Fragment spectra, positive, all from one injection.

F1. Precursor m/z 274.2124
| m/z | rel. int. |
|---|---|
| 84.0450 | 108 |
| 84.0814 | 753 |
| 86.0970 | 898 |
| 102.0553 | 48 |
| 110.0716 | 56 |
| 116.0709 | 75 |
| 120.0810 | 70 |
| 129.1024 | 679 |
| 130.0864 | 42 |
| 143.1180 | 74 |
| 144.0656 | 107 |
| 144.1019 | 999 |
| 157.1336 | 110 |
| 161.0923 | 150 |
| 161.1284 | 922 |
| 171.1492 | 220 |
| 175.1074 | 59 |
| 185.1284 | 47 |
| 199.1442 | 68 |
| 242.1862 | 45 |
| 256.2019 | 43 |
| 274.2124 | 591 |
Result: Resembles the [M+H]+ spectrum of isoleucyl-lysine (CCC(C)C(N)C(=O)NC(CCCCN)C(=O)O, m/z 260.1969); the precursor differs by +CH2. (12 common, 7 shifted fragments) Formula C13H27N3O3, [M+H]+. Treat the relationship as a lead only. Elutes at 53 s.
Fragment ions: m/z 84.0450 C4H6NO+ (C9H22N2O2 lost) | m/z 84.0814 C5H10N+ (C8H18N2O3 lost) | m/z 86.0970 C5H12N+ (C8H16N2O3 lost) | m/z 102.0553 C4H8NO2+ (C9H20N2O lost) | m/z 116.0709 C5H10NO2+ (C8H18N2O lost) | m/z 120.0810 C8H10N+ (C5H18N2O3 lost) | m/z 129.1024 C6H13N2O+ (C7H15NO2 lost) | m/z 130.0864 C6H12NO2+ (C7H16N2O lost) | m/z 143.1180 C7H15N2O+ (C6H13NO2 lost) | m/z 144.0656 C6H10NO3+ (C7H18N2 lost) | m/z 144.1019 C7H14NO2+ (C6H14N2O lost) | m/z 157.1336 C8H17N2O+ (C5H11NO2 lost) | m/z 161.1284 C7H17N2O2+ (C6H11NO lost) | m/z 242.1862 C12H24N3O2+ (CH4O lost) | m/z 256.2019 C13H26N3O2+ (H2O lost) | m/z 274.2124 precursor

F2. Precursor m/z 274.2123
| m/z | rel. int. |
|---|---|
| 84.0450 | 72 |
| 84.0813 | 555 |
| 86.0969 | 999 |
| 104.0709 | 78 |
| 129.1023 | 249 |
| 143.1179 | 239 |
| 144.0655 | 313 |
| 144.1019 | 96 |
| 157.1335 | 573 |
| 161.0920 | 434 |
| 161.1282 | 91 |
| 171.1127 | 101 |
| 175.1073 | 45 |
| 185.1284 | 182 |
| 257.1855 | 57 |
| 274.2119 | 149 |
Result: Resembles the [M+H]+ spectrum of Lysyl-Isoleucine (CCC(C)C(NC(=O)C(N)CCCCN)C(=O)O, m/z 260.1969); the precursor differs by +CH2. (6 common, 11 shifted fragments) Ion C13H28N3O3+, neutral C13H27N3O3. The formula is firmer than the structure. Elutes at 80 s.
Fragment ions: m/z 84.0450 C4H6NO+ (C9H22N2O2 lost) | m/z 84.0813 C5H10N+ (C8H18N2O3 lost) | m/z 86.0969 C5H12N+ (C8H16N2O3 lost) | m/z 129.1023 C6H13N2O+ (C7H15NO2 lost) | m/z 143.1179 C7H15N2O+ (C6H13NO2 lost) | m/z 144.0655 C6H10NO3+ (C7H18N2 lost) | m/z 144.1019 C7H14NO2+ (C6H14N2O lost) | m/z 157.1335 C8H17N2O+ (C5H11NO2 lost) | m/z 161.0920 C6H13N2O3+ (C7H15N lost) | m/z 161.1282 C7H17N2O2+ (C6H11NO lost) | m/z 171.1127 C8H15N2O2+ (C5H13NO lost) | m/z 185.1284 C9H17N2O2+ (C4H11NO lost) | m/z 257.1855 C13H25N2O3+ (NH3 lost) | m/z 274.2119 precursor

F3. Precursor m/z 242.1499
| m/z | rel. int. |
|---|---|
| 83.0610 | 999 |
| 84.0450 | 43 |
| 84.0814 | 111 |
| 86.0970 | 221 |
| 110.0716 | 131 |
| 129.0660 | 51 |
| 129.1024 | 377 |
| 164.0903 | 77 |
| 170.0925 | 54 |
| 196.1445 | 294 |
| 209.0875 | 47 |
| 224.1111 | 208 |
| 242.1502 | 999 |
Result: Ion formula probably C11H20N3O3+. Estimated probability 0.72. Elutes at 93 s.
Fragment ions: m/z 83.0610 C4H7N2+ (C7H13NO3 lost) | m/z 84.0450 C4H6NO+ (C7H14N2O2 lost) | m/z 84.0814 C5H10N+ (C6H10N2O3 lost) | m/z 86.0970 C5H12N+ (C6H8N2O3 lost) | m/z 110.0716 C5H8N3+ (C6H12O3 lost) | m/z 129.0660 C5H9N2O2+ (C6H11NO lost) | m/z 129.1024 C6H13N2O+ (C5H7NO2 lost) | m/z 170.0925 C7H12N3O2+ (C4H8O lost) | m/z 196.1445 C10H18N3O+ (CH2O2 lost) | m/z 242.1502 precursor

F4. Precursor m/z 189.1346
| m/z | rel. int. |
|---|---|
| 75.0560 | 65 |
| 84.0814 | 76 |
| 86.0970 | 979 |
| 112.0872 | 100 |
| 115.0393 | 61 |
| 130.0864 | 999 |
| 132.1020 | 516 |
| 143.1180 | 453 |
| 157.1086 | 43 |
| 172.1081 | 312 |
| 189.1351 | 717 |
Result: The ion is C7H17N4O2+. Estimated probability 0.99. Elutes at 71 s.
Fragment ions: m/z 75.0560 C2H7N2O+ (C5H10N2O lost) | m/z 84.0814 C5H10N+ (C2H7N3O2 lost) | m/z 86.0970 C5H12N+ (C2H5N3O2 lost) | m/z 112.0872 C5H10N3+ (C2H7NO2 lost) | m/z 130.0864 C6H12NO2+ (CH5N3 lost) | m/z 132.1020 C6H14NO2+ (CH3N3 lost) | m/z 157.1086 C6H13N4O+ (CH4O lost) | m/z 172.1081 C7H14N3O2+ (NH3 lost) | m/z 189.1351 precursor

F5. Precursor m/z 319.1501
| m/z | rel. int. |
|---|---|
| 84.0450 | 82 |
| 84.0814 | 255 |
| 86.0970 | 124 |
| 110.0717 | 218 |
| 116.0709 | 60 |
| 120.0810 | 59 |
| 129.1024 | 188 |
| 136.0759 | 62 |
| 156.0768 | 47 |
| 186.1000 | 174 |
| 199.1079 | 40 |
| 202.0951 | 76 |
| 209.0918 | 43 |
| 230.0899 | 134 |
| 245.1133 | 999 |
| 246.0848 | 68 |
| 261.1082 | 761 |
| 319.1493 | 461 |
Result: The ion is C13H23N2O7+. This ion alone may not settle the call. Estimated probability 0.95. Elutes at 39 s.
Fragment ions: m/z 84.0450 C4H6NO+ | m/z 84.0814 C5H10N+ | m/z 86.0970 C5H12N+ | m/z 116.0709 C5H10NO2+ | m/z 120.0810 C8H10N+ (C5H13NO7 lost) | m/z 129.1024 C6H13N2O+ (C7H10O6 lost) | m/z 136.0759 C8H10NO+ (C5H13NO6 lost) | m/z 199.1079 C9H15N2O3+ (C4H8O4 lost) | m/z 209.0918 C10H13N2O3+ (C3H10O4 lost) | m/z 230.0899 C9H14N2O5+• | m/z 245.1133 C10H17N2O5+ (C3H6O2 lost) | m/z 261.1082 C10H17N2O6+ (C3H6O lost) | m/z 319.1493 precursor

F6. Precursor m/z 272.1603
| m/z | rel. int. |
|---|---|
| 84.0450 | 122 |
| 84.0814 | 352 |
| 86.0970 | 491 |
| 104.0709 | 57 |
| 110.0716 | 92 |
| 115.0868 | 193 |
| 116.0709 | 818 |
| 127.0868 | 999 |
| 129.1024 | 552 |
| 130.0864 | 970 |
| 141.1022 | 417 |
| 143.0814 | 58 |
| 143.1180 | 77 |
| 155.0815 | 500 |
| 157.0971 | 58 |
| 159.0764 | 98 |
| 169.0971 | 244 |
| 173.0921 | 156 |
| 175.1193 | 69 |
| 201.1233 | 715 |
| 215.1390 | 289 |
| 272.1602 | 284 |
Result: The ion is C12H22N3O4+. Estimated probability 1.00. Elutes at 71 s.
Fragment ions: m/z 84.0450 C4H6NO+ (C8H16N2O3 lost) | m/z 84.0814 C5H10N+ (C7H12N2O4 lost) | m/z 86.0970 C5H12N+ (C7H10N2O4 lost) | m/z 104.0709 C4H10NO2+ (C8H12N2O2 lost) | m/z 110.0716 C5H8N3+ (C7H14O4 lost) | m/z 115.0868 C5H11N2O+ (C7H11NO3 lost) | m/z 116.0709 C5H10NO2+ (C7H12N2O2 lost) | m/z 127.0868 C6H11N2O+ (C6H11NO3 lost) | m/z 129.1024 C6H13N2O+ (C6H9NO3 lost) | m/z 130.0864 C6H12NO2+ (C6H10N2O2 lost) | m/z 141.1022 C7H13N2O+ (C5H9NO3 lost) | m/z 143.0814 C6H11N2O2+ (C6H11NO2 lost) | m/z 143.1180 C7H15N2O+ (C5H7NO3 lost) | m/z 155.0815 C7H11N2O2+ (C5H11NO2 lost) | m/z 157.0971 C7H13N2O2+ (C5H9NO2 lost) | m/z 159.0764 C6H11N2O3+ (C6H11NO lost) | m/z 169.0971 C8H13N2O2+ (C4H9NO2 lost) | m/z 173.0921 C7H13N2O3+ (C5H9NO lost) | m/z 201.1233 C9H17N2O3+ (C3H5NO lost) | m/z 215.1390 C10H19N2O3+ (C2H3NO lost) | m/z 272.1602 precursor

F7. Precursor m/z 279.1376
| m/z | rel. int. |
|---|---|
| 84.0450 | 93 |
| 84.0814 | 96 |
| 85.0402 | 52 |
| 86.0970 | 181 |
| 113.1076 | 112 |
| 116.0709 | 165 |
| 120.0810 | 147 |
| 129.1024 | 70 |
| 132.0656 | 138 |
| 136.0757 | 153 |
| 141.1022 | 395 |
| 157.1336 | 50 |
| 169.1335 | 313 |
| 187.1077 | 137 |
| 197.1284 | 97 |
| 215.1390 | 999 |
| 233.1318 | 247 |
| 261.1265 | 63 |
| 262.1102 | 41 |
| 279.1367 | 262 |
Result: C11H23N2O4S+; most likely C11H22N2O4S as [M+H]+. No structure assigned. Estimated probability 0.98. Elutes at 103 s.
Fragment ions: m/z 84.0450 C4H6NO+ (C7H17NO3S lost) | m/z 84.0814 C5H10N+ (C6H13NO4S lost) | m/z 85.0402 C3H5N2O+ (C8H18O3S lost) | m/z 86.0970 C5H12N+ (C6H11NO4S lost) | m/z 113.1076 C6H13N2+ (C5H10O4S lost) | m/z 116.0709 C5H10NO2+ (C6H13NO2S lost) | m/z 120.0810 C8H10N+ (C3H13NO4S lost) | m/z 129.1024 C6H13N2O+ (C5H10O3S lost) | m/z 132.0656 C5H10NO3+ (C6H13NOS lost) | m/z 136.0757 C8H10NO+ (C3H13NO3S lost) | m/z 141.1022 C7H13N2O+ (C4H10O3S lost) | m/z 157.1336 C8H17N2O+ (C3H6O3S lost) | m/z 169.1335 C9H17N2O+ (C2H6O3S lost) | m/z 187.1077 C8H15N2O3+ (C3H8OS lost) | m/z 197.1284 C10H17N2O2+ (CH6O2S lost) | m/z 215.1390 C10H19N2O3+ (CH4OS lost) | m/z 233.1318 C10H21N2O2S+ (CH2O2 lost) | m/z 261.1265 C11H21N2O3S+ (H2O lost) | m/z 279.1367 precursor

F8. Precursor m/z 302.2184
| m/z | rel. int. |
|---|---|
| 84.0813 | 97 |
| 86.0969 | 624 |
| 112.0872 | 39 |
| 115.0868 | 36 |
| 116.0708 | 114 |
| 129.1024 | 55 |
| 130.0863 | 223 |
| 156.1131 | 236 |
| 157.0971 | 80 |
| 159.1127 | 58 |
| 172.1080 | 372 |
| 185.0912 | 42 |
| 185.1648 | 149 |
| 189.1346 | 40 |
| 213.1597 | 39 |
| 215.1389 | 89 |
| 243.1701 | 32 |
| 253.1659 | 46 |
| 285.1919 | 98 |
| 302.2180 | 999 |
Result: C13H28N5O3+; most likely C13H27N5O3 as [M+H]+. No structure assigned. Estimated probability 0.94. Elutes at 76 s.
Fragment ions: m/z 84.0813 C5H10N+ | m/z 86.0969 C5H12N+ | m/z 112.0872 C5H10N3+ (C8H18N2O3 lost) | m/z 115.0868 C5H11N2O+ (C8H17N3O2 lost) | m/z 116.0708 C5H10NO2+ (C8H18N4O lost) | m/z 129.1024 C6H13N2O+ (C7H15N3O2 lost) | m/z 130.0863 C6H12NO2+ (C7H16N4O lost) | m/z 156.1131 C7H14N3O+ (C6H14N2O2 lost) | m/z 157.0971 C7H13N2O2+ (C6H15N3O lost) | m/z 159.1127 C7H15N2O2+ (C6H13N3O lost) | m/z 172.1080 C7H14N3O2+ (C6H14N2O lost) | m/z 185.1648 C10H21N2O+ (C3H7N3O2 lost) | m/z 189.1346 C7H17N4O2+ (C6H11NO lost) | m/z 213.1597 C11H21N2O2+ (C2H7N3O lost) | m/z 215.1389 C10H19N2O3+ (C3H9N3 lost) | m/z 243.1701 C12H23N2O3+ (CH5N3 lost) | m/z 253.1659 C12H21N4O2+ (CH7NO lost) | m/z 285.1919 C13H25N4O3+ (NH3 lost) | m/z 302.2180 precursor

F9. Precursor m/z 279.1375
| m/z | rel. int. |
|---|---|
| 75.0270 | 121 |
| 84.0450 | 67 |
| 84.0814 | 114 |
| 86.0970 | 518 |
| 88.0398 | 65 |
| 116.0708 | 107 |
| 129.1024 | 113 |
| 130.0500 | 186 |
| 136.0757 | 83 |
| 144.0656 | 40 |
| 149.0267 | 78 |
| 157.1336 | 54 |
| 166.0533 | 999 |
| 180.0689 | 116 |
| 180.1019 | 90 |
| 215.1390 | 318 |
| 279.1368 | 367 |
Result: C11H23N2O4S+; most likely C11H22N2O4S as [M+H]+. No structure assigned. Estimated probability 0.93. Elutes at 57 s.
Fragment ions: m/z 75.0270 C3H7S+ | m/z 84.0450 C4H6NO+ (C7H17NO3S lost) | m/z 84.0814 C5H10N+ (C6H13NO4S lost) | m/z 86.0970 C5H12N+ (C6H11NO4S lost) | m/z 88.0398 C3H6NO2+ (C8H17NO2S lost) | m/z 116.0708 C5H10NO2+ (C6H13NO2S lost) | m/z 129.1024 C6H13N2O+ (C5H10O3S lost) | m/z 130.0500 C5H8NO3+ (C6H15NOS lost) | m/z 136.0757 C8H10NO+ (C3H13NO3S lost) | m/z 144.0656 C6H10NO3+ (C5H13NOS lost) | m/z 149.0267 C5H9O3S+ (C6H14N2O lost) | m/z 157.1336 C8H17N2O+ (C3H6O3S lost) | m/z 166.0533 C5H12NO3S+ (C6H11NO lost) | m/z 180.0689 C6H14NO3S+ (C5H9NO lost) | m/z 180.1019 C10H14NO2+ (CH9NO2S lost) | m/z 215.1390 C10H19N2O3+ (CH4OS lost) | m/z 279.1368 precursor
Possible structures for C11H22N2O4S [M+H]+ (probability): 39% Ile-Met(O), CCC(C)C(N)C(=O)NC(CC[S+](C)[O-])C(=O)O | 18% CC(C)CC(N)C(=O)NC(CCS(C)=O)C(=O)O | 43% something else

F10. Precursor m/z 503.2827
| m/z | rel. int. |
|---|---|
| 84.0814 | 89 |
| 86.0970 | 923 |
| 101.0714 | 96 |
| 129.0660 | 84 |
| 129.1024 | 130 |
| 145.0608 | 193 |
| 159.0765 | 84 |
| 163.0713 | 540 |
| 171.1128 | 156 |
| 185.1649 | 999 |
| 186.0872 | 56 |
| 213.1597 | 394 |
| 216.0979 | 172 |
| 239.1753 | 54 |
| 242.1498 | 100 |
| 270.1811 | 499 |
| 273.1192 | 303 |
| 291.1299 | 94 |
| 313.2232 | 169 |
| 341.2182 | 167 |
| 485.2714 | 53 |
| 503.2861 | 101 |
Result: C21H39N6O8+; most likely C21H38N6O8 as [M+H]+. No structure assigned. Estimated probability 0.98. Elutes at 125 s.
Fragment ions: m/z 84.0814 C5H10N+ | m/z 86.0970 C5H12N+ | m/z 101.0714 C4H9N2O+ | m/z 129.0660 C5H9N2O2+ | m/z 129.1024 C6H13N2O+ | m/z 145.0608 C5H9N2O3+ | m/z 159.0765 C6H11N2O3+ | m/z 163.0713 C5H11N2O4+ | m/z 171.1128 C8H15N2O2+ | m/z 185.1649 C10H21N2O+ | m/z 186.0872 C7H12N3O3+ | m/z 213.1597 C11H21N2O2+ | m/z 216.0979 C8H14N3O4+ | m/z 239.1753 C13H23N2O2+ | m/z 242.1498 C11H20N3O3+ | m/z 270.1811 C13H24N3O3+ | m/z 273.1192 C10H17N4O5+ | m/z 291.1299 C10H19N4O6+ | m/z 313.2232 C15H29N4O3+ (C6H10N2O5 lost) | m/z 485.2714 C21H37N6O7+ (H2O lost) | m/z 503.2861 precursor

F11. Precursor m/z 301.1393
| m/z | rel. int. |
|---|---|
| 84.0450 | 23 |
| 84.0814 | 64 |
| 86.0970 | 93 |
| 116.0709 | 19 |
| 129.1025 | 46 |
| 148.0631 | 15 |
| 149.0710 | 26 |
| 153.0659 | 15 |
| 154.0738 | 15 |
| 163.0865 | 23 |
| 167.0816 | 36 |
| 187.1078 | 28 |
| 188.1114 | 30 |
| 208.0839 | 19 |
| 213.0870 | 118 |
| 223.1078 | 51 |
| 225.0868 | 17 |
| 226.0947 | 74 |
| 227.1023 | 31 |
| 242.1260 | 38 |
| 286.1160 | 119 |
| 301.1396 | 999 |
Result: C13H21N2O6+; most likely C13H20N2O6 as [M+H]+. No structure assigned. Estimated probability 0.94. Elutes at 77 s.
Fragment ions: m/z 84.0450 C4H6NO+ | m/z 84.0814 C5H10N+ | m/z 86.0970 C5H12N+ | m/z 116.0709 C5H10NO2+ (C8H11NO4 lost) | m/z 129.1025 C6H13N2O+ (C7H8O5 lost) | m/z 148.0631 C8H8N2O+• | m/z 149.0710 C8H9N2O+ (C5H12O5 lost) | m/z 153.0659 C7H9N2O2+ (C6H12O4 lost) | m/z 154.0738 C7H10N2O2+• | m/z 163.0865 C9H11N2O+ (C4H10O5 lost) | m/z 167.0816 C8H11N2O2+ (C5H10O4 lost) | m/z 187.1078 C8H15N2O3+ (C5H6O3 lost) | m/z 208.0839 C10H12N2O3+• | m/z 213.0870 C9H13N2O4+ (C4H8O2 lost) | m/z 223.1078 C11H15N2O3+ (C2H6O3 lost) | m/z 225.0868 C10H13N2O4+ (C3H8O2 lost) | m/z 226.0947 C10H14N2O4+• | m/z 227.1023 C10H15N2O4+ (C3H6O2 lost) | m/z 242.1260 C11H18N2O4+• | m/z 286.1160 C12H18N2O6+• | m/z 301.1396 precursor

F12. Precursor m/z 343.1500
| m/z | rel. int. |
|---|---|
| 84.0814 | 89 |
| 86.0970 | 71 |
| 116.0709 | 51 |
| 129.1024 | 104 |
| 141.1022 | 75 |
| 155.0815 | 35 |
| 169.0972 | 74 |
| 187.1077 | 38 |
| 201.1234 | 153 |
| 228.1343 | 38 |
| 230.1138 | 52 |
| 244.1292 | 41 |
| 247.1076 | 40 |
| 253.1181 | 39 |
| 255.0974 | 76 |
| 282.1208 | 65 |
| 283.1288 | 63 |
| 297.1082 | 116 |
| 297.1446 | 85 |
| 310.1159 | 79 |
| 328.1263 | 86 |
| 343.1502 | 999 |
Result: C15H23N2O7+; most likely C15H22N2O7 as [M+H]+. No structure assigned. Estimated probability 0.95. Elutes at 61 s.
Fragment ions: m/z 84.0814 C5H10N+ | m/z 86.0970 C5H12N+ | m/z 116.0709 C5H10NO2+ | m/z 129.1024 C6H13N2O+ | m/z 141.1022 C7H13N2O+ | m/z 155.0815 C7H11N2O2+ (C8H12O5 lost) | m/z 169.0972 C8H13N2O2+ (C7H10O5 lost) | m/z 187.1077 C8H15N2O3+ (C7H8O4 lost) | m/z 201.1234 C9H17N2O3+ (C6H6O4 lost) | m/z 247.1076 C13H15N2O3+ (C2H8O4 lost) | m/z 253.1181 C12H17N2O4+ (C3H6O3 lost) | m/z 255.0974 C11H15N2O5+ (C4H8O2 lost) | m/z 282.1208 C13H18N2O5+• | m/z 283.1288 C13H19N2O5+ (C2H4O2 lost) | m/z 297.1082 C13H17N2O6+ (C2H6O lost) | m/z 297.1446 C14H21N2O5+ (CH2O2 lost) | m/z 310.1159 C14H18N2O6+• | m/z 328.1263 C14H20N2O7+• | m/z 343.1502 precursor
Possible structures for C15H22N2O7 [M+H]+ (probability): 10% COC1=C(N2CCCC2C(=O)O)CC(O)(CO)CC1=NCC(=O)O (in silico) | 3% CC=C(N=C1CC(O)(CO)CC(NCC(=O)O)=C1OC)C(=O)OC (in silico) | 87% something else

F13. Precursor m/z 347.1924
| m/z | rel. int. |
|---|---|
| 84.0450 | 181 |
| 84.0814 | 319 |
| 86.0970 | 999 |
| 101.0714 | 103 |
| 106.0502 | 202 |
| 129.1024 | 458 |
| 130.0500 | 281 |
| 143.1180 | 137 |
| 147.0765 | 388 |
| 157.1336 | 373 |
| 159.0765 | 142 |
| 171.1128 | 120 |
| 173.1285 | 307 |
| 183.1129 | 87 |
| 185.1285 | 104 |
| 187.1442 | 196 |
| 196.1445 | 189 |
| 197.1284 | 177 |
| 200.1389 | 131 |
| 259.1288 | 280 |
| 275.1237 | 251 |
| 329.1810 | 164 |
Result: C14H27N4O6+; most likely C14H26N4O6 as [M+H]+. No structure assigned. Estimated probability 0.98. Elutes at 57 s.
Fragment ions: m/z 84.0450 C4H6NO+ | m/z 84.0814 C5H10N+ | m/z 86.0970 C5H12N+ | m/z 101.0714 C4H9N2O+ | m/z 106.0502 C3H8NO3+ | m/z 129.1024 C6H13N2O+ | m/z 130.0500 C5H8NO3+ | m/z 143.1180 C7H15N2O+ | m/z 147.0765 C5H11N2O3+ | m/z 157.1336 C8H17N2O+ (C6H10N2O5 lost) | m/z 159.0765 C6H11N2O3+ (C8H16N2O3 lost) | m/z 171.1128 C8H15N2O2+ (C6H12N2O4 lost) | m/z 173.1285 C8H17N2O2+ (C6H10N2O4 lost) | m/z 183.1129 C9H15N2O2+ (C5H12N2O4 lost) | m/z 185.1285 C9H17N2O2+ (C5H10N2O4 lost) | m/z 187.1442 C9H19N2O2+ (C5H8N2O4 lost) | m/z 196.1445 C10H18N3O+ (C4H9NO5 lost) | m/z 197.1284 C10H17N2O2+ (C4H10N2O4 lost) | m/z 200.1389 C9H18N3O2+ (C5H9NO4 lost) | m/z 259.1288 C11H19N2O5+ (C3H8N2O lost) | m/z 275.1237 C11H19N2O6+ (C3H8N2 lost)

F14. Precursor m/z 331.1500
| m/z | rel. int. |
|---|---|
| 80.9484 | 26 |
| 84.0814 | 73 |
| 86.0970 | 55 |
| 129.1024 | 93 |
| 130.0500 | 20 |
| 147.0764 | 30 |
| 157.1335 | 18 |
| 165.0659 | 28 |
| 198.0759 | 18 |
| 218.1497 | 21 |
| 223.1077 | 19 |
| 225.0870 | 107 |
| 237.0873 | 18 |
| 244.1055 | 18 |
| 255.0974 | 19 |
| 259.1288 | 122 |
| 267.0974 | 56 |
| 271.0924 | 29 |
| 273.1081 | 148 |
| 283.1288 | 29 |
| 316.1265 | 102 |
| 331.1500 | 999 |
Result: C14H23N2O7+; most likely C14H22N2O7 as [M+H]+. No structure assigned. Estimated probability 0.93. Elutes at 49 s.
Fragment ions: m/z 84.0814 C5H10N+ | m/z 86.0970 C5H12N+ | m/z 129.1024 C6H13N2O+ | m/z 130.0500 C5H8NO3+ | m/z 147.0764 C5H11N2O3+ (C9H12O4 lost) | m/z 157.1335 C8H17N2O+ (C6H6O6 lost) | m/z 165.0659 C8H9N2O2+ (C6H14O5 lost) | m/z 198.0759 C9H12NO4+ (C5H11NO3 lost) | m/z 223.1077 C11H15N2O3+ (C3H8O4 lost) | m/z 225.0870 C10H13N2O4+ (C4H10O3 lost) | m/z 237.0873 C11H13N2O4+ (C3H10O3 lost) | m/z 244.1055 C10H16N2O5+• | m/z 255.0974 C11H15N2O5+ (C3H8O2 lost) | m/z 259.1288 C11H19N2O5+ (C3H4O2 lost) | m/z 267.0974 C12H15N2O5+ (C2H8O2 lost) | m/z 271.0924 C11H15N2O6+ (C3H8O lost) | m/z 273.1081 C11H17N2O6+ (C3H6O lost) | m/z 283.1288 C13H19N2O5+ (CH4O2 lost) | m/z 316.1265 C13H20N2O7+• | m/z 331.1500 precursor
Possible structures for C14H22N2O7 [M+H]+ (probability): 9% Euhalothece-362, COC1=C(NC(C)C(=O)O)CC(O)(CO)CC1=NC=C(O)CO | 9% COC1=C(NCCCC(=O)O)CC(O)(CO)CC1=NCC(=O)O | 5% COC1=C(NC=CCO)CC(O)(CO)CC1=NC(CO)C(=O)O (in silico) | 77% something else

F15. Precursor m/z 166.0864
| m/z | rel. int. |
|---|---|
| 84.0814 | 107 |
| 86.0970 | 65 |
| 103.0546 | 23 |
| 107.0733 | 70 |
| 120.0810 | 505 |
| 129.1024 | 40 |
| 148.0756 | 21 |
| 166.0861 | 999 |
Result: C9H12NO2+; most likely C9H11NO2 as [M+H]+. No structure assigned. Estimated probability 0.97. Elutes at 50 s.
Fragment ions: m/z 84.0814 C5H10N+ (C4H2O2 lost) | m/z 103.0546 C8H7+ (CH5NO2 lost) | m/z 107.0733 C7H9N+• | m/z 120.0810 C8H10N+ (CH2O2 lost) | m/z 148.0756 C9H10NO+ (H2O lost) | m/z 166.0861 precursor
Possible structures for C9H11NO2 [M+H]+ (probability): 30% Phenylalanine, NC(Cc1ccccc1)C(=O)O | 4% 2-(4-aminophenyl)propanoic acid, CC(C(=O)O)c1ccc(N)cc1 | 66% something else

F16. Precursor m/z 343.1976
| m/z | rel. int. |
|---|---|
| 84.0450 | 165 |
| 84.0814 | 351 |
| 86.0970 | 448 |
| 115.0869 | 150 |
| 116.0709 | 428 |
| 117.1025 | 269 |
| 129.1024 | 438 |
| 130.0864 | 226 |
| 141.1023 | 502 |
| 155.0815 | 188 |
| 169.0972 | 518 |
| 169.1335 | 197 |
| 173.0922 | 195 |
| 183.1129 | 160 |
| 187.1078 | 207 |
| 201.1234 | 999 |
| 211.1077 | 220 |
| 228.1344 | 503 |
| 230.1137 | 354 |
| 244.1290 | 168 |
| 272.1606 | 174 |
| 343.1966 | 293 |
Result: Ion formula probably C15H27N4O5+. Estimated probability 0.79. Elutes at 70 s.
Fragment ions: m/z 84.0450 C4H6NO+ | m/z 84.0814 C5H10N+ | m/z 86.0970 C5H12N+ | m/z 115.0869 C5H11N2O+ | m/z 116.0709 C5H10NO2+ | m/z 117.1025 C5H13N2O+ | m/z 129.1024 C6H13N2O+ | m/z 130.0864 C6H12NO2+ | m/z 141.1023 C7H13N2O+ | m/z 155.0815 C7H11N2O2+ (C8H16N2O3 lost) | m/z 169.0972 C8H13N2O2+ (C7H14N2O3 lost) | m/z 169.1335 C9H17N2O+ (C6H10N2O4 lost) | m/z 173.0922 C7H13N2O3+ (C8H14N2O2 lost) | m/z 183.1129 C9H15N2O2+ (C6H12N2O3 lost) | m/z 187.1078 C8H15N2O3+ (C7H12N2O2 lost) | m/z 201.1234 C9H17N2O3+ (C6H10N2O2 lost) | m/z 211.1077 C10H15N2O3+ (C5H12N2O2 lost) | m/z 228.1344 C10H18N3O3+ (C5H9NO2 lost) | m/z 230.1137 C9H16N3O4+ (C6H11NO lost) | m/z 244.1290 C10H18N3O4+ (C5H9NO lost) | m/z 272.1606 C12H22N3O4+ (C3H5NO lost) | m/z 343.1966 precursor

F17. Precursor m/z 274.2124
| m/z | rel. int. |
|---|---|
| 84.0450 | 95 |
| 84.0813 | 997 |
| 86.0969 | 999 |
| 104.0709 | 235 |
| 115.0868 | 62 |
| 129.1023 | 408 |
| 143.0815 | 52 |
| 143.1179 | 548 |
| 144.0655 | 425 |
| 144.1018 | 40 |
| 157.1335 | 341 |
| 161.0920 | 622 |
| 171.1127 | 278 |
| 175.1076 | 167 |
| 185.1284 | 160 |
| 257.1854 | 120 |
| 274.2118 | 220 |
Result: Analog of Lysyl-Isoleucine (CCC(C)C(NC(=O)C(N)CCCCN)C(=O)O); mass difference +14.0157, +CH2. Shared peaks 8, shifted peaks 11. Likely C13H27N3O3, observed as [M+H]+. The formula is firmer than the structure. Elutes at 110 s.
Fragment ions: m/z 84.0450 C4H6NO+ (C9H22N2O2 lost) | m/z 84.0813 C5H10N+ (C8H18N2O3 lost) | m/z 86.0969 C5H12N+ (C8H16N2O3 lost) | m/z 115.0868 C5H11N2O+ (C8H17NO2 lost) | m/z 129.1023 C6H13N2O+ (C7H15NO2 lost) | m/z 143.1179 C7H15N2O+ (C6H13NO2 lost) | m/z 144.0655 C6H10NO3+ (C7H18N2 lost) | m/z 144.1018 C7H14NO2+ (C6H14N2O lost) | m/z 157.1335 C8H17N2O+ (C5H11NO2 lost) | m/z 161.0920 C6H13N2O3+ (C7H15N lost) | m/z 171.1127 C8H15N2O2+ (C5H13NO lost) | m/z 185.1284 C9H17N2O2+ (C4H11NO lost) | m/z 257.1854 C13H25N2O3+ (NH3 lost) | m/z 274.2118 precursor

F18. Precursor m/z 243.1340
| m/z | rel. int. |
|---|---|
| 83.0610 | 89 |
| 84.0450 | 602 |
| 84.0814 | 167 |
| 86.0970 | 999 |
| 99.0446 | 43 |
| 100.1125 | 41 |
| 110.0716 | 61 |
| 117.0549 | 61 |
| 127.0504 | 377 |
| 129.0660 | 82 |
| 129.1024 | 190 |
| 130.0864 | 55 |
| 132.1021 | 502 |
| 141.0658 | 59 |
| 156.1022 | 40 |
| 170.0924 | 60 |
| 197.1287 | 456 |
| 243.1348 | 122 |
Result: The ion is C11H19N2O4+. Class: Carboxylic acids and derivatives. Estimated probability 1.00. Elutes at 94 s.
Fragment ions: m/z 83.0610 C4H7N2+ (C7H12O4 lost) | m/z 84.0450 C4H6NO+ (C7H13NO3 lost) | m/z 84.0814 C5H10N+ (C6H9NO4 lost) | m/z 86.0970 C5H12N+ (C6H7NO4 lost) | m/z 99.0446 C5H7O2+ (C6H12N2O2 lost) | m/z 100.1125 C6H14N+ (C5H5NO4 lost) | m/z 117.0549 C5H9O3+ (C6H10N2O lost) | m/z 127.0504 C5H7N2O2+ (C6H12O2 lost) | m/z 129.0660 C5H9N2O2+ (C6H10O2 lost) | m/z 129.1024 C6H13N2O+ (C5H6O3 lost) | m/z 130.0864 C6H12NO2+ (C5H7NO2 lost) | m/z 132.1021 C6H14NO2+ (C5H5NO2 lost) | m/z 141.0658 C6H9N2O2+ (C5H10O2 lost) | m/z 156.1022 C8H14NO2+ (C3H5NO2 lost) | m/z 197.1287 C10H17N2O2+ (CH2O2 lost) | m/z 243.1348 precursor

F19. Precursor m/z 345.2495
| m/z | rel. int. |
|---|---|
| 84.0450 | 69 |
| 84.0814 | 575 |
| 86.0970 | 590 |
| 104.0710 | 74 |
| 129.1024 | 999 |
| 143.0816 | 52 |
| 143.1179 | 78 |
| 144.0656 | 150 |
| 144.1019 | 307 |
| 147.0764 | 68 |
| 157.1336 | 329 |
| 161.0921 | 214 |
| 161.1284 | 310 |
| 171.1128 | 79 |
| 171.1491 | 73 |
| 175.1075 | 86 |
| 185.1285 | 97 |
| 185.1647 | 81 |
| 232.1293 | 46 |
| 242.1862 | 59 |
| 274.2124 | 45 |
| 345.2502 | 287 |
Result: C16H33N4O4+; most likely C16H32N4O4 as [M+H]+. No structure assigned. Estimated probability 0.93. Elutes at 79 s.
Fragment ions: m/z 84.0450 C4H6NO+ | m/z 84.0814 C5H10N+ | m/z 86.0970 C5H12N+ | m/z 104.0710 C4H10NO2+ | m/z 129.1024 C6H13N2O+ | m/z 143.0816 C6H11N2O2+ | m/z 143.1179 C7H15N2O+ | m/z 144.0656 C6H10NO3+ | m/z 144.1019 C7H14NO2+ | m/z 147.0764 C5H11N2O3+ (C11H22N2O lost) | m/z 157.1336 C8H17N2O+ (C8H16N2O3 lost) | m/z 161.0921 C6H13N2O3+ (C10H20N2O lost) | m/z 161.1284 C7H17N2O2+ (C9H16N2O2 lost) | m/z 171.1128 C8H15N2O2+ (C8H18N2O2 lost) | m/z 171.1491 C9H19N2O+ (C7H14N2O3 lost) | m/z 175.1075 C7H15N2O3+ (C9H18N2O lost) | m/z 185.1285 C9H17N2O2+ (C7H16N2O2 lost) | m/z 185.1647 C10H21N2O+ (C6H12N2O3 lost) | m/z 232.1293 C9H18N3O4+ (C7H15N lost) | m/z 242.1862 C12H24N3O2+ (C4H9NO2 lost) | m/z 274.2124 C13H28N3O3+ (C3H5NO lost) | m/z 345.2502 precursor

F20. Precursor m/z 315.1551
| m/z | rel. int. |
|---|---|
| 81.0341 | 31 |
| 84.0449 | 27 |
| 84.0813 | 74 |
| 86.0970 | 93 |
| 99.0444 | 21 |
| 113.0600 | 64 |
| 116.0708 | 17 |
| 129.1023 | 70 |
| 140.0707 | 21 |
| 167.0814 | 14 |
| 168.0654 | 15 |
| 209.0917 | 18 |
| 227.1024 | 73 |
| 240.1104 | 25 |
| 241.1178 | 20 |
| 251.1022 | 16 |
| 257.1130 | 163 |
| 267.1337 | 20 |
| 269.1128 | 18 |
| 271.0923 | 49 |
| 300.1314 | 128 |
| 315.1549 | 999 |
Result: C14H23N2O6+; most likely C14H22N2O6 as [M+H]+. No structure assigned. Estimated probability 0.95. Elutes at 40 s.
Fragment ions: m/z 81.0341 C5H5O+ | m/z 84.0449 C4H6NO+ | m/z 84.0813 C5H10N+ | m/z 86.0970 C5H12N+ | m/z 99.0444 C5H7O2+ | m/z 113.0600 C6H9O2+ | m/z 116.0708 C5H10NO2+ (C9H13NO4 lost) | m/z 129.1023 C6H13N2O+ (C8H10O5 lost) | m/z 140.0707 C7H10NO2+ (C7H13NO4 lost) | m/z 167.0814 C8H11N2O2+ (C6H12O4 lost) | m/z 168.0654 C8H10NO3+ (C6H13NO3 lost) | m/z 209.0917 C10H13N2O3+ (C4H10O3 lost) | m/z 227.1024 C10H15N2O4+ (C4H8O2 lost) | m/z 240.1104 C11H16N2O4+• | m/z 241.1178 C11H17N2O4+ (C3H6O2 lost) | m/z 251.1022 C12H15N2O4+ (C2H8O2 lost) | m/z 257.1130 C11H17N2O5+ (C3H6O lost) | m/z 267.1337 C13H19N2O4+ (CH4O2 lost) | m/z 269.1128 C12H17N2O5+ (C2H6O lost) | m/z 271.0923 C11H15N2O6+ (C3H8 lost) | m/z 300.1314 C13H20N2O6+• | m/z 315.1549 precursor

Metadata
Source given for the study: environmental samples
Acquired on: Q Exactive
Preparation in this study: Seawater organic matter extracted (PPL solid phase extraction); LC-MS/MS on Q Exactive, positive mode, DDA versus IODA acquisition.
Material: seawater dissolved organic matter
Method: DDA acquisition, positive mode
Title: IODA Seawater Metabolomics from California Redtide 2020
Keywords: DOM, Redtide, California, IODA, DDA, LC-MS/MS
MassIVE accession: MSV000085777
